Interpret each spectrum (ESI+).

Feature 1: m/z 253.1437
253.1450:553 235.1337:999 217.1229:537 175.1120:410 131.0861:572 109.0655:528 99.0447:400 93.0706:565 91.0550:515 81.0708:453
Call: Ion formula C14H21O4+; adduct and structure open. (p = 1.00). RT = 474 s.
Peak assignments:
  81.0708 = C6H9+ loss of C8H12O4
  91.0550 = C7H7+ loss of C7H14O4
  93.0706 = C7H9+ loss of C7H12O4
  99.0447 = C5H7O2+ loss of C9H14O2
  109.0655 = C7H9O+ loss of C7H12O3
  131.0861 = C10H11+ loss of C4H10O4
  175.1120 = C12H15O+ loss of C2H6O3
  217.1229 = C14H17O2+ loss of 2 H2O
  235.1337 = C14H19O3+ loss of H2O
  253.1450 = C14H21O4+ precursor

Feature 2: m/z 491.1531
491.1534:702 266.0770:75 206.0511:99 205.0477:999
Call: Ion C22H28NaO11+, likely [M+Na]+ of C22H28O11; structure open. (p = 0.95). RT = 475 s.
Possible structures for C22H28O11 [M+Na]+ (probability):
  COc1cc(C(=O)C(CO)Oc2c(OC)cc(C(O)C(O)CO)cc2OC)cc(OC)c1O (in silico) (19%)
  other (81%)
Peak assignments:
  205.0477 = C9H10NaO4+
  491.1534 = C22H28NaO11+ precursor

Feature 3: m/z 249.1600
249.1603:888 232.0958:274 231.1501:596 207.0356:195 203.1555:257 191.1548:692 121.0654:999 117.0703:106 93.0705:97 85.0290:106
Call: Ion formula C14H21N2O2+; adduct and structure open. (p = 0.94). RT = 475 s.
Peak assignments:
  85.0290 = C4H5O2+ loss of C10H16N2
  93.0705 = C7H9+ loss of C7H12N2O2
  117.0703 = C9H9+ loss of C5H12N2O2
  121.0654 = C8H9O+ loss of C6H12N2O
  191.1548 = C12H19N2+ loss of C2H2O2
  203.1555 = C13H19N2+ loss of CH2O2
  231.1501 = C14H19N2O+ loss of H2O
  249.1603 = C14H21N2O2+ precursor

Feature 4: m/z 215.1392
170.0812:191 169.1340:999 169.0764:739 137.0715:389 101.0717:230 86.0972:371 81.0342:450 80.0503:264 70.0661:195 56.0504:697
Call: Ion C10H19N2O3+, likely [M+H]+ of C10H18N2O3; structure open. Likely class: Carboxylic acids and derivatives. (p = 0.96). RT = 475 s.
Peak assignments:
  56.0504 = C3H6N+ loss of C7H13NO3
  70.0661 = C4H8N+ loss of C6H11NO3
  80.0503 = C5H6N+ loss of C5H13NO3
  81.0342 = C5H5O+ loss of C5H14N2O2
  86.0972 = C5H12N+ loss of C5H7NO3
  101.0717 = C4H9N2O+ loss of C6H10O2
  137.0715 = C7H9N2O+ loss of C3H10O2
  169.1340 = C9H17N2O+ loss of CH2O2

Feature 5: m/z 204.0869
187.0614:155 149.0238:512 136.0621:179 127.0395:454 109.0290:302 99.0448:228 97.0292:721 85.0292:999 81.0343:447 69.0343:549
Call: Ion formula C8H14NO5+; adduct and structure open. (p = 0.99). RT = 476 s.
Peak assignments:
  69.0343 = C4H5O+ loss of C4H9NO4
  81.0343 = C5H5O+ loss of C3H9NO4
  85.0292 = C4H5O2+ loss of C4H9NO3
  97.0292 = C5H5O2+ loss of C3H9NO3
  99.0448 = C5H7O2+ loss of C3H7NO3
  109.0290 = C6H5O2+ loss of C2H9NO3
  127.0395 = C6H7O3+ loss of C2H7NO2
  136.0621 = C4H10NO4+ loss of C4H4O
  187.0614 = C8H11O5+ loss of NH3

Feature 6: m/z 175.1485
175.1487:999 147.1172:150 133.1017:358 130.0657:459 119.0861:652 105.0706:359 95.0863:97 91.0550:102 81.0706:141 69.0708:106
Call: Ion formula C13H19+; adduct and structure open. (p = 1.00). RT = 477 s.
Possible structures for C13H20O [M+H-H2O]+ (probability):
  2,5,5-trimethyl-1,3,6,7-tetrahydronaphthalen-2-ol, CC1(O)CC=C2C(=CCCC2(C)C)C1 (12%)
  CC1=CC2=CC(O)CC(C)(C)C2CC1 (in silico) (3%)
  other (85%)
Peak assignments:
  69.0708 = C5H9+ loss of C8H10
  81.0706 = C6H9+ loss of C7H10
  91.0550 = C7H7+ loss of C6H12
  95.0863 = C7H11+ loss of C6H8
  105.0706 = C8H9+ loss of C5H10
  119.0861 = C9H11+ loss of C4H8
  133.1017 = C10H13+ loss of C3H6
  147.1172 = C11H15+ loss of C2H4
  175.1487 = C13H19+ precursor

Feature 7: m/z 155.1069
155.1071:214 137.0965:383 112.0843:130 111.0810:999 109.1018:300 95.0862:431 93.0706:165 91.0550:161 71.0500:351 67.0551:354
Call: Ion C9H15O2+, likely [M+H]+ of C9H14O2; structure open. (p = 0.81). RT = 477 s.
Peak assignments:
  67.0551 = C5H7+ loss of C4H8O2
  71.0500 = C4H7O+ loss of C5H8O
  91.0550 = C7H7+ loss of C2H8O2
  93.0706 = C7H9+ loss of C2H6O2
  95.0862 = C7H11+ loss of C2H4O2
  109.1018 = C8H13+ loss of CH2O2
  111.0810 = C7H11O+ loss of C2H4O
  137.0965 = C9H13O+ loss of H2O
  155.1071 = C9H15O2+ precursor

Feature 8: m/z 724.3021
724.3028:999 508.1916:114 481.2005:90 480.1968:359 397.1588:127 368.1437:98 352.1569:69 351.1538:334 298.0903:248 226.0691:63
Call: Not annotated. RT = 477 s

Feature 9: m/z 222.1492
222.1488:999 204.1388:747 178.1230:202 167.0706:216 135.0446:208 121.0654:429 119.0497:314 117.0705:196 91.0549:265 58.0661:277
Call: Ion formula C13H20NO2+; adduct and structure open. (p = 0.99). RT = 477 s.
Peak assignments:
  58.0661 = C3H8N+ loss of C10H12O2
  91.0549 = C7H7+ loss of C6H13NO2
  117.0705 = C9H9+ loss of C4H11NO2
  119.0497 = C8H7O+ loss of C5H13NO
  121.0654 = C8H9O+ loss of C5H11NO
  135.0446 = C8H7O2+ loss of C5H13N
  178.1230 = C11H16NO+ loss of C2H4O
  204.1388 = C13H18NO+ loss of H2O
  222.1488 = C13H20NO2+ precursor

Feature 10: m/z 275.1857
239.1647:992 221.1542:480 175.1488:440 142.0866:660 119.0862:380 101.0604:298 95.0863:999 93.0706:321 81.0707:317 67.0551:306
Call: Ion C14H27O5+, likely [M+H]+ of C14H26O5; structure open. Likely class: Fatty Acyls. (p = 0.97). RT = 477 s.
Peak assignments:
  67.0551 = C5H7+
  81.0707 = C6H9+ loss of C8H18O5
  93.0706 = C7H9+ loss of C7H18O5
  95.0863 = C7H11+ loss of C7H16O5
  101.0604 = C5H9O2+ loss of C9H18O3
  119.0862 = C9H11+ loss of C5H16O5
  175.1488 = C13H19+ loss of CH8O5
  221.1542 = C14H21O2+ loss of 3 H2O
  239.1647 = C14H23O3+ loss of 2 H2O

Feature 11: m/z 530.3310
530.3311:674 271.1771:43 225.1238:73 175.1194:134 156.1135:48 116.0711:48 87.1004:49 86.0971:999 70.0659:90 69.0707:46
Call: Ion formula C23H44N7O7+; adduct and structure open. (p = 0.97). RT = 478 s.
Peak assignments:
  69.0707 = C5H9+
  70.0659 = C4H8N+
  86.0971 = C5H12N+
  116.0711 = C5H10NO2+
  156.1135 = C7H14N3O+
  175.1194 = C6H15N4O2+
  225.1238 = C11H17N2O3+
  271.1771 = C12H23N4O3+
  530.3311 = C23H44N7O7+ precursor

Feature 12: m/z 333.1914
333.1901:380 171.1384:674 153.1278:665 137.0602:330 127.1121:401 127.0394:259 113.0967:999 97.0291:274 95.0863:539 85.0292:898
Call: Ion formula C16H29O7+; adduct and structure open. (p = 1.00). RT = 478 s.
Peak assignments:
  85.0292 = C4H5O2+
  95.0863 = C7H11+
  97.0291 = C5H5O2+
  113.0967 = C7H13O+
  127.0394 = C6H7O3+
  127.1121 = C8H15O+
  137.0602 = C8H9O2+ loss of C8H20O5
  153.1278 = C10H17O+ loss of C6H12O6
  171.1384 = C10H19O2+ loss of C6H10O5
  333.1901 = C16H29O7+ precursor

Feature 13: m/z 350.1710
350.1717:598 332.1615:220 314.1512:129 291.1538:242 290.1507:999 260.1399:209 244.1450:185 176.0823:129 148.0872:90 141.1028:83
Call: Ion C17H24N3O5+, likely [M+H]+ of C17H23N3O5; structure open. (p = 0.94). RT = 479 s.
Peak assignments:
  141.1028 = C7H13N2O+
  148.0872 = C8H10N3+
  176.0823 = C9H10N3O+ loss of C8H14O4
  244.1450 = C14H18N3O+ loss of C3H6O4
  260.1399 = C14H18N3O2+ loss of C3H6O3
  290.1507 = C15H20N3O3+ loss of C2H4O2
  314.1512 = C17H20N3O3+ loss of 2 H2O
  332.1615 = C17H22N3O4+ loss of H2O
  350.1717 = C17H24N3O5+ precursor

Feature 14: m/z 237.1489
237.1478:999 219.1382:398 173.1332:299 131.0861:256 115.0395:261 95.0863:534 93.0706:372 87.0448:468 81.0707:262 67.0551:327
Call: No confident match or formula. RT = 480 s

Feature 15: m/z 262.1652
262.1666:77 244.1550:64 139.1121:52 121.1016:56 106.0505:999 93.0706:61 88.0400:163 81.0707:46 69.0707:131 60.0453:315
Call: Ion C12H24NO5+, likely [M+H]+ of C12H23NO5; structure open. Likely class: Carboxylic acids and derivatives. (p = 0.99). RT = 480 s.
Peak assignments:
  60.0453 = C2H6NO+
  69.0707 = C5H9+ loss of C7H15NO5
  81.0707 = C6H9+ loss of C6H15NO5
  88.0400 = C3H6NO2+ loss of C9H18O3
  93.0706 = C7H9+ loss of C5H15NO5
  106.0505 = C3H8NO3+ loss of C9H16O2
  121.1016 = C9H13+ loss of C3H11NO5
  139.1121 = C9H15O+ loss of C3H9NO4
  244.1550 = C12H22NO4+ loss of H2O
  262.1666 = C12H24NO5+ precursor

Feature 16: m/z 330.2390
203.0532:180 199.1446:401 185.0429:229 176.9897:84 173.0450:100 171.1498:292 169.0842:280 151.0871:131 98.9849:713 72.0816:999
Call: Ion C16H32N3O4+, likely [M+H]+ of C16H31N3O4; structure open. (p = 0.94). RT = 481 s.
Possible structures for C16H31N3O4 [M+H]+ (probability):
  Val-Val-Leu, CC(C)CC(NC(=O)C(NC(=O)C(N)C(C)C)C(C)C)C(=O)O (9%)
  Val-Val-Ile, CCC(C)C(NC(=O)C(NC(=O)C(N)C(C)C)C(C)C)C(=O)O (8%)
  other (83%)
Peak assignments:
  72.0816 = C4H10N+
  151.0871 = C8H11N2O+ loss of C8H21NO3
  171.1498 = C9H19N2O+ loss of C7H13NO3
  199.1446 = C10H19N2O2+ loss of C6H13NO2

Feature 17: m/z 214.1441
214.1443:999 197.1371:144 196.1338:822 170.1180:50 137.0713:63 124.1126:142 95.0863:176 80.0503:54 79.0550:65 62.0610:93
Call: Ion formula C11H20NO3+; adduct and structure open. (p = 0.97). RT = 483 s.
Peak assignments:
  62.0610 = C2H8NO+ loss of C9H12O2
  79.0550 = C6H7+ loss of C5H13NO3
  80.0503 = C5H6N+ loss of C6H14O3
  95.0863 = C7H11+ loss of C4H9NO3
  124.1126 = C8H14N+ loss of C3H6O3
  170.1180 = C9H16NO2+ loss of C2H4O
  196.1338 = C11H18NO2+ loss of H2O
  214.1443 = C11H20NO3+ precursor

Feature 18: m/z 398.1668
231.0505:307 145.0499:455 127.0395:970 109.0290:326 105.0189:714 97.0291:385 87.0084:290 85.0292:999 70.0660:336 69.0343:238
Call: Ion formula C15H28NO11+; adduct and structure open. (p = 0.97). RT = 483 s.
Peak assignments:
  69.0343 = C4H5O+
  85.0292 = C4H5O2+
  87.0084 = C3H3O3+
  97.0291 = C5H5O2+
  105.0189 = C3H5O4+
  109.0290 = C6H5O2+
  127.0395 = C6H7O3+
  145.0499 = C6H9O4+

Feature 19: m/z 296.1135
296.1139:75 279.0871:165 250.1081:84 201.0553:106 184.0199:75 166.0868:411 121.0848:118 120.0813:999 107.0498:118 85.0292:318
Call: Ion formula C14H18NO6+; adduct and structure open. Likely class: Carboxylic acids and derivatives. (p = 1.00). RT = 484 s.
Peak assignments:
  85.0292 = C4H5O2+
  107.0498 = C7H7O+ loss of C7H11NO5
  120.0813 = C8H10N+ loss of C6H8O6
  166.0868 = C9H12NO2+ loss of C5H6O4
  201.0553 = C12H9O3+ loss of C2H9NO3
  250.1081 = C13H16NO4+ loss of CH2O2
  279.0871 = C14H15O6+ loss of NH3
  296.1139 = C14H18NO6+ precursor

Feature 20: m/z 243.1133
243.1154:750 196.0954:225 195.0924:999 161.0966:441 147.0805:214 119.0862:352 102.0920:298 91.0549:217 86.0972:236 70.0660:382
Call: Ion formula C14H15N2O2+; adduct and structure open. (p = 0.90). RT = 484 s.
Peak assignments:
  70.0660 = C4H8N+ loss of C10H7NO2
  91.0549 = C7H7+ loss of C7H8N2O2
  119.0862 = C9H11+ loss of C5H4N2O2
  147.0805 = C10H11O+ loss of C4H4N2O
  161.0966 = C11H13O+ loss of C3H2N2O
  195.0924 = C13H11N2+ loss of CH4O2
  243.1154 = C14H15N2O2+ precursor

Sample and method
Sample origin: Cyrtopodium glutiniferum
Mass spectrometer: Q Exactive Plus
Preparation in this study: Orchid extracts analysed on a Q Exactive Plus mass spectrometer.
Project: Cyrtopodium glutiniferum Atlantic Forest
